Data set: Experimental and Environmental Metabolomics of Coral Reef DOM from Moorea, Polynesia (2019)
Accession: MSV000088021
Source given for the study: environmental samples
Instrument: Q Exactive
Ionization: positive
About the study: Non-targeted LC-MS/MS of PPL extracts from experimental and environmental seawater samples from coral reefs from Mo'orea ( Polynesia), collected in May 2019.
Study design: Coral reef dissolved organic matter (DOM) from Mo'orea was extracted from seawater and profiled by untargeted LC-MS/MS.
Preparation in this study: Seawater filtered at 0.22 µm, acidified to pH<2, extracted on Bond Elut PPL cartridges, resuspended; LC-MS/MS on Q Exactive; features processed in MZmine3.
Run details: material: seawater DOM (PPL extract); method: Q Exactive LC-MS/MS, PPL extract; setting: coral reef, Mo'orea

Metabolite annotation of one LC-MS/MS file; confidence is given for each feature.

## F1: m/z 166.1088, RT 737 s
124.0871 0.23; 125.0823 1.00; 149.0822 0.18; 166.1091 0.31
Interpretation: The ion is C7H12N5+.
Peak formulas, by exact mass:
- 124.0871 C6H10N3+
- 125.0823 C5H9N4+
- 149.0822 C7H9N4+
- 166.1091 C7H12N5+ precursor

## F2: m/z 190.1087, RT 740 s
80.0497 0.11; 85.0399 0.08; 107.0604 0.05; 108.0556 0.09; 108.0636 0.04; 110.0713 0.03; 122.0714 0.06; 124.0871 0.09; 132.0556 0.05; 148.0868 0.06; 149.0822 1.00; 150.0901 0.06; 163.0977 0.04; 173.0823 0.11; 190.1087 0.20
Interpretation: The ion is C9H12N5+.
Peak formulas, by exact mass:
- 80.0497 C5H6N+
- 107.0604 C6H7N2+
- 108.0556 C5H6N3+
- 122.0714 C6H8N3+
- 124.0871 C6H10N3+
- 132.0556 C7H6N3+
- 148.0868 C8H10N3+
- 149.0822 C7H9N4+
- 173.0823 C9H9N4+
- 190.1087 C9H12N5+ precursor

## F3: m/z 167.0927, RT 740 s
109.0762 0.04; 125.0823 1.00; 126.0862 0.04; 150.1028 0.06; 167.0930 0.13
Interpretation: Likely formula C7H10N4O ([M+H]+, ion C7H11N4O+). Likely class: Organonitrogen compounds.
Peak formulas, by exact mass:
- 125.0823 C5H9N4+
- 167.0930 C7H11N4O+ precursor
Candidates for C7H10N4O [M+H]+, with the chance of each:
- CC(=O)Nc1nc(C)nc(C)n1 (in silico) 6%
- CC(=O)Nc1nnc(C)c(C)n1 (in silico) 5%
- N-[6-(methylamino)pyrimidin-4-yl]acetamide, CNc1cc(NC(C)=O)ncn1 4%
- not listed 85%

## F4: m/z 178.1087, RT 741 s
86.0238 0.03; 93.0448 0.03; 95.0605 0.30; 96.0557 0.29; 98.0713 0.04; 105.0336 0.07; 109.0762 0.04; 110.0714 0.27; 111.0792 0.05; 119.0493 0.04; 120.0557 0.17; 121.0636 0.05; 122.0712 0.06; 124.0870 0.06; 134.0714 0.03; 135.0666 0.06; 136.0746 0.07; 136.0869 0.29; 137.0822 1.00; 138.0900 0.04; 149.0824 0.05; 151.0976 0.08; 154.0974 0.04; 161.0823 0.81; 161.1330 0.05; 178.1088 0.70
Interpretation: The ion is C8H12N5+.
Peak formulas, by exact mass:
- 95.0605 C5H7N2+
- 96.0557 C4H6N3+
- 98.0713 C4H8N3+
- 110.0714 C5H8N3+
- 120.0557 C6H6N3+
- 122.0712 C6H8N3+
- 124.0870 C6H10N3+
- 135.0666 C6H7N4+
- 136.0869 C7H10N3+
- 137.0822 C6H9N4+
- 149.0824 C7H9N4+
- 151.0976 C7H11N4+
- 161.0823 C8H9N4+
- 178.1088 C8H12N5+ precursor

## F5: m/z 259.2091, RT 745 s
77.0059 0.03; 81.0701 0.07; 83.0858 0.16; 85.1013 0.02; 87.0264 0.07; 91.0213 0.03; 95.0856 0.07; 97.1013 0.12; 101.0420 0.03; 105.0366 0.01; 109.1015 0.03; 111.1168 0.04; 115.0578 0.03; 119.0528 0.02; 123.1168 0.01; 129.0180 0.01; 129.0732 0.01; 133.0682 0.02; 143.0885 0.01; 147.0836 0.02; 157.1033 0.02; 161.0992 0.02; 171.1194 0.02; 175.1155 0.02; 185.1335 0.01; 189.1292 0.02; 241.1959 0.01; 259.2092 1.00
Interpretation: Likely formula C15H30OS ([M+H]+, ion C15H31OS+).
Peak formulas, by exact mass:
- 77.0059 C2H5OS+
- 81.0701 C6H9+
- 83.0858 C6H11+
- 85.1013 C6H13+
- 87.0264 C4H7S+
- 91.0213 C3H7OS+
- 95.0856 C7H11+
- 97.1013 C7H13+
- 101.0420 C5H9S+
- 105.0366 C4H9OS+
- 109.1015 C8H13+
- 111.1168 C8H15+
- 115.0578 C6H11S+
- 119.0528 C5H11OS+
- 123.1168 C9H15+
- 129.0732 C7H13S+
- 133.0682 C6H13OS+
- 143.0885 C8H15S+
- 147.0836 C7H15OS+
- 161.0992 C8H17OS+
- 175.1155 C9H19OS+
- 259.2092 C15H31OS+ precursor

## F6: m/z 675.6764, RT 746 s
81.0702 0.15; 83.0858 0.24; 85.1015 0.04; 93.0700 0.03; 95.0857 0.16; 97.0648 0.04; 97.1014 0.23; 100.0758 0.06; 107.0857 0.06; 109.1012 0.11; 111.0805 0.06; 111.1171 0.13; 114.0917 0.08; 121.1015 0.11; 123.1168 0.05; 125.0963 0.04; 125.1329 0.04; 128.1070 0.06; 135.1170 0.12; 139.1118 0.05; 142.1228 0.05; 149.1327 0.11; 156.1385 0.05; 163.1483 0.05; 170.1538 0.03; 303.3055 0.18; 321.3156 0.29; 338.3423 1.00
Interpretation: The ion is C44H87N2O2+. Likely class: Fatty Acyls.
Peak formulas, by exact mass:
- 81.0702 C6H9+
- 83.0858 C6H11+
- 95.0857 C7H11+
- 97.0648 C6H9O+
- 97.1014 C7H13+
- 100.0758 C5H10NO+
- 107.0857 C8H11+
- 109.1012 C8H13+
- 111.0805 C7H11O+
- 111.1171 C8H15+
- 114.0917 C6H12NO+
- 121.1015 C9H13+
- 123.1168 C9H15+
- 125.0963 C8H13O+
- 125.1329 C9H17+
- 128.1070 C7H14NO+
- 135.1170 C10H15+
- 139.1118 C9H15O+
- 142.1228 C8H16NO+
- 149.1327 C11H17+
- 156.1385 C9H18NO+
- 163.1483 C12H19+
- 303.3055 C22H39+
- 321.3156 C22H41O+
- 338.3423 C22H44NO+

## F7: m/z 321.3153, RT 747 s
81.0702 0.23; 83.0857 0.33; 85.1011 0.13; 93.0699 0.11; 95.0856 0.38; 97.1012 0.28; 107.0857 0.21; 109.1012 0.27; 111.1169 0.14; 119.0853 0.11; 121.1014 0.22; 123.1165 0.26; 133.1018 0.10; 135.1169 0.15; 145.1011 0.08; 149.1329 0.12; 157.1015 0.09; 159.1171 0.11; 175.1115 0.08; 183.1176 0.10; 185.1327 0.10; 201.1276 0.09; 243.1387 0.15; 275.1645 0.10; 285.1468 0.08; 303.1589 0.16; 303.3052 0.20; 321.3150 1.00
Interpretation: The ion is C22H41O+. Possibly formed in the source. May be an in-source fragment of F6.
Peak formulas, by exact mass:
- 81.0702 C6H9+
- 83.0857 C6H11+
- 85.1011 C6H13+
- 93.0699 C7H9+
- 95.0856 C7H11+
- 97.1012 C7H13+
- 107.0857 C8H11+
- 109.1012 C8H13+
- 111.1169 C8H15+
- 119.0853 C9H11+
- 121.1014 C9H13+
- 123.1165 C9H15+
- 135.1169 C10H15+
- 149.1329 C11H17+
- 303.3052 C22H39+
- 321.3150 C22H41O+ precursor

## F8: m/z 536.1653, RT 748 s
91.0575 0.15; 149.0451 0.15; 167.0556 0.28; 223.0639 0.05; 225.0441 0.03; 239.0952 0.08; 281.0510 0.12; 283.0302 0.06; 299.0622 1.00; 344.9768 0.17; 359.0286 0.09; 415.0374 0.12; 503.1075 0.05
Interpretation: No annotation.

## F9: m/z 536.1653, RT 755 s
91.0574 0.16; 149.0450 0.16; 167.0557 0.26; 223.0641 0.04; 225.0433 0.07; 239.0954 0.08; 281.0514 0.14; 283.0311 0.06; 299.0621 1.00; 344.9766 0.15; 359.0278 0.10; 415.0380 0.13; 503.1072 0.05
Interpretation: Not annotated.

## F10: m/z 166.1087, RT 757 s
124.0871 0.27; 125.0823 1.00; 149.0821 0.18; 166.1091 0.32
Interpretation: The ion is C7H12N5+.
Peak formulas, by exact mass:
- 124.0871 C6H10N3+
- 125.0823 C5H9N4+
- 149.0821 C7H9N4+
- 166.1091 C7H12N5+ precursor

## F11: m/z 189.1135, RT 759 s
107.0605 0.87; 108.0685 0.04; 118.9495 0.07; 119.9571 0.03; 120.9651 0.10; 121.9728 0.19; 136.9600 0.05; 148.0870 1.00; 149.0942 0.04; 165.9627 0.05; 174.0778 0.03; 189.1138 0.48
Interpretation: The ion is C10H13N4+.
Peak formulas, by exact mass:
- 107.0605 C6H7N2+
- 148.0870 C8H10N3+
- 189.1138 C10H13N4+ precursor

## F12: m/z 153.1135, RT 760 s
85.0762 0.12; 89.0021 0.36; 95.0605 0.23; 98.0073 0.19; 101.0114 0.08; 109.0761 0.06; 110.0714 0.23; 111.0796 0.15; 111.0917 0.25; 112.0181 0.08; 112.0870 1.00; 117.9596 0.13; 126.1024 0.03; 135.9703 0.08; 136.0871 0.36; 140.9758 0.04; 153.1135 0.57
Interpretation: The ion is C7H13N4+.
Peak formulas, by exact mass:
- 85.0762 C4H9N2+
- 95.0605 C5H7N2+
- 109.0761 C6H9N2+
- 110.0714 C5H8N3+
- 111.0917 C6H11N2+
- 112.0870 C5H10N3+
- 136.0871 C7H10N3+
- 153.1135 C7H13N4+ precursor

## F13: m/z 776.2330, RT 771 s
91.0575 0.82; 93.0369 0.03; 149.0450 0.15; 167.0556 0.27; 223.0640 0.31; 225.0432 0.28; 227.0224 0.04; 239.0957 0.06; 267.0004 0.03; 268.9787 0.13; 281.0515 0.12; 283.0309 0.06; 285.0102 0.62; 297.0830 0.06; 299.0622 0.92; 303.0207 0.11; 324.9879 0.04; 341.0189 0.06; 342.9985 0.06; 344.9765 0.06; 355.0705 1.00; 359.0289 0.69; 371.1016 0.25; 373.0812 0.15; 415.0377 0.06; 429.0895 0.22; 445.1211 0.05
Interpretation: Unassigned.

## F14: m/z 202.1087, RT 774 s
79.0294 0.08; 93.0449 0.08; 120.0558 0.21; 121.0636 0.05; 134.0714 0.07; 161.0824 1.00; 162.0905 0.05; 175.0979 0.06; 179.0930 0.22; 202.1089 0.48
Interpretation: The ion is C10H12N5+.
Peak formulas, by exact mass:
- 79.0294 C4H3N2+
- 93.0449 C5H5N2+
- 120.0558 C6H6N3+
- 134.0714 C7H8N3+
- 161.0824 C8H9N4+
- 175.0979 C9H11N4+
- 202.1089 C10H12N5+ precursor

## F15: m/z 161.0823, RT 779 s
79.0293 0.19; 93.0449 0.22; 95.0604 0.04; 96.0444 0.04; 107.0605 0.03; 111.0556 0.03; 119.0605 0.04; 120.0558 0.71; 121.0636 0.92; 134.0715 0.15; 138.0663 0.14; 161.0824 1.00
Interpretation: The ion is C8H9N4+.
Peak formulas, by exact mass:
- 79.0293 C4H3N2+
- 93.0449 C5H5N2+
- 95.0604 C5H7N2+
- 119.0605 C7H7N2+
- 120.0558 C6H6N3+
- 121.0636 C6H7N3+•
- 134.0715 C7H8N3+
- 161.0824 C8H9N4+ precursor

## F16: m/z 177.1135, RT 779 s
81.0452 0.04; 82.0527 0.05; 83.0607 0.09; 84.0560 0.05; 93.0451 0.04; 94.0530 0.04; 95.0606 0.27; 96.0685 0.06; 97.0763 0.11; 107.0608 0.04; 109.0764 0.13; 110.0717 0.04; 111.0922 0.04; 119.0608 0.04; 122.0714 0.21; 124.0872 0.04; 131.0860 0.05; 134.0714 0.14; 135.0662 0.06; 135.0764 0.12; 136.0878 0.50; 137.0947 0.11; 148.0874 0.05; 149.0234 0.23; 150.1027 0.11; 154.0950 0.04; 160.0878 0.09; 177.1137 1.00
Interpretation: The ion is C9H13N4+.
Peak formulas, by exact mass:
- 81.0452 C4H5N2+
- 83.0607 C4H7N2+
- 84.0560 C3H6N3+
- 93.0451 C5H5N2+
- 95.0606 C5H7N2+
- 97.0763 C5H9N2+
- 107.0608 C6H7N2+
- 109.0764 C6H9N2+
- 110.0717 C5H8N3+
- 111.0922 C6H11N2+
- 119.0608 C7H7N2+
- 122.0714 C6H8N3+
- 124.0872 C6H10N3+
- 134.0714 C7H8N3+
- 135.0662 C6H7N4+
- 136.0878 C7H10N3+
- 137.0947 C7H11N3+•
- 148.0874 C8H10N3+
- 150.1027 C8H12N3+
- 160.0878 C9H10N3+
- 177.1137 C9H13N4+ precursor

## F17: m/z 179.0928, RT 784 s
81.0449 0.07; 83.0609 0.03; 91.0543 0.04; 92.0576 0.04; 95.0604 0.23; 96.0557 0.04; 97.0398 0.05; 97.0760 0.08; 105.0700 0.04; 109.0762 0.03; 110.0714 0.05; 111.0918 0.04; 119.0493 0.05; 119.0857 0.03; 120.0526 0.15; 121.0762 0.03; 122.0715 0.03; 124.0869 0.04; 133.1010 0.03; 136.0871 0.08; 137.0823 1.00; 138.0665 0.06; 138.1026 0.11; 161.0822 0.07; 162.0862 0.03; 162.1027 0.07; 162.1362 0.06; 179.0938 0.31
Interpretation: The ion is C8H11N4O+.
Peak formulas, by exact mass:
- 81.0449 C4H5N2+
- 95.0604 C5H7N2+
- 96.0557 C4H6N3+
- 97.0398 C4H5N2O+
- 97.0760 C5H9N2+
- 110.0714 C5H8N3+
- 124.0869 C6H10N3+
- 136.0871 C7H10N3+
- 137.0823 C6H9N4+
- 138.0665 C6H8N3O+
- 161.0822 C8H9N4+
- 179.0938 C8H11N4O+ precursor

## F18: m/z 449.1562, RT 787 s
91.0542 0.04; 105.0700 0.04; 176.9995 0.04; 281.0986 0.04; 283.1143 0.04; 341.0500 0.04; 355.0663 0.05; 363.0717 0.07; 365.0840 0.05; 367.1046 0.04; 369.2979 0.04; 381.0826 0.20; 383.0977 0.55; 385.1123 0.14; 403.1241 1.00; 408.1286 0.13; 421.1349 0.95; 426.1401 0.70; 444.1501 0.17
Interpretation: Unknown.

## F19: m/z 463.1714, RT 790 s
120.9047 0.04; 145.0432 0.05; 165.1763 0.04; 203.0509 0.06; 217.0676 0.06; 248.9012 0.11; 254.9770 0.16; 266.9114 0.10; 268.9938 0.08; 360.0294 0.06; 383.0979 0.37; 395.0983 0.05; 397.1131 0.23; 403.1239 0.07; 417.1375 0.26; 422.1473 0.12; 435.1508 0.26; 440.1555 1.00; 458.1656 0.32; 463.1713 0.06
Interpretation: No confident match or formula.

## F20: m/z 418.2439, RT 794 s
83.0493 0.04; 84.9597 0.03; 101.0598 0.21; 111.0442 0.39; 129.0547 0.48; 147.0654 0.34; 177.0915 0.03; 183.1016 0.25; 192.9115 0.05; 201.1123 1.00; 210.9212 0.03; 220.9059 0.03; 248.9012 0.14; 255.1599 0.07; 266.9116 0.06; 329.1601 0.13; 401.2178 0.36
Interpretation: The ion is C20H36NO8+.
Peak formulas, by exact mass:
- 101.0598 C5H9O2+
- 111.0442 C6H7O2+
- 129.0547 C6H9O3+
- 147.0654 C6H11O4+
- 183.1016 C10H15O3+
- 201.1123 C10H17O4+
- 255.1599 C14H23O4+
- 329.1601 C16H25O7+
- 401.2178 C20H33O8+

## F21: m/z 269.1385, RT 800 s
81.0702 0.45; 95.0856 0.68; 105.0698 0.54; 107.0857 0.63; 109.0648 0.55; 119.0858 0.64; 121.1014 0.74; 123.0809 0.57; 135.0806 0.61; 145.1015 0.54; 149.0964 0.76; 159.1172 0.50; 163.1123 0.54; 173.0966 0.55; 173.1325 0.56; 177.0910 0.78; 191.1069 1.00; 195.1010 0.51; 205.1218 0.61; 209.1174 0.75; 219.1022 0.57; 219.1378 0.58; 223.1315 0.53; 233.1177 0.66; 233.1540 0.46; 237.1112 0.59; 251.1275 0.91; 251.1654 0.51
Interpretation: The ion is C14H21O5+.
Peak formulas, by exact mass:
- 81.0702 C6H9+
- 95.0856 C7H11+
- 105.0698 C8H9+
- 107.0857 C8H11+
- 109.0648 C7H9O+
- 119.0858 C9H11+
- 121.1014 C9H13+
- 123.0809 C8H11O+
- 135.0806 C9H11O+
- 149.0964 C10H13O+
- 159.1172 C12H15+
- 163.1123 C11H15O+
- 173.0966 C12H13O+
- 173.1325 C13H17+
- 177.0910 C11H13O2+
- 191.1069 C12H15O2+
- 195.1010 C11H15O3+
- 205.1218 C13H17O2+
- 209.1174 C12H17O3+
- 219.1022 C13H15O3+
- 233.1177 C14H17O3+
- 251.1275 C14H19O4+

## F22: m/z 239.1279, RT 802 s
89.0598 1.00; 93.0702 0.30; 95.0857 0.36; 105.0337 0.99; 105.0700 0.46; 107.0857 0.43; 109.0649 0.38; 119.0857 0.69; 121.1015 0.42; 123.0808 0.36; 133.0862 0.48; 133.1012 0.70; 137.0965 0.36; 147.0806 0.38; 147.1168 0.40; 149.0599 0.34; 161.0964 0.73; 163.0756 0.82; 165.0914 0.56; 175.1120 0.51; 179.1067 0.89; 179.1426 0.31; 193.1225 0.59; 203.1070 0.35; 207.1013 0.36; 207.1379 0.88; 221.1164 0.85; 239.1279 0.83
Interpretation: Likely formula C13H18O4 ([M+H]+, ion C13H19O4+).
Peak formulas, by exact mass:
- 89.0598 C4H9O2+
- 93.0702 C7H9+
- 95.0857 C7H11+
- 105.0337 C7H5O+
- 105.0700 C8H9+
- 107.0857 C8H11+
- 109.0649 C7H9O+
- 119.0857 C9H11+
- 121.1015 C9H13+
- 123.0808 C8H11O+
- 137.0965 C9H13O+
- 147.0806 C10H11O+
- 147.1168 C11H15+
- 149.0599 C9H9O2+
- 161.0964 C11H13O+
- 163.0756 C10H11O2+
- 165.0914 C10H13O2+
- 175.1120 C12H15O+
- 179.1067 C11H15O2+
- 193.1225 C12H17O2+
- 203.1070 C13H15O2+
- 207.1013 C12H15O3+
- 239.1279 C13H19O4+ precursor
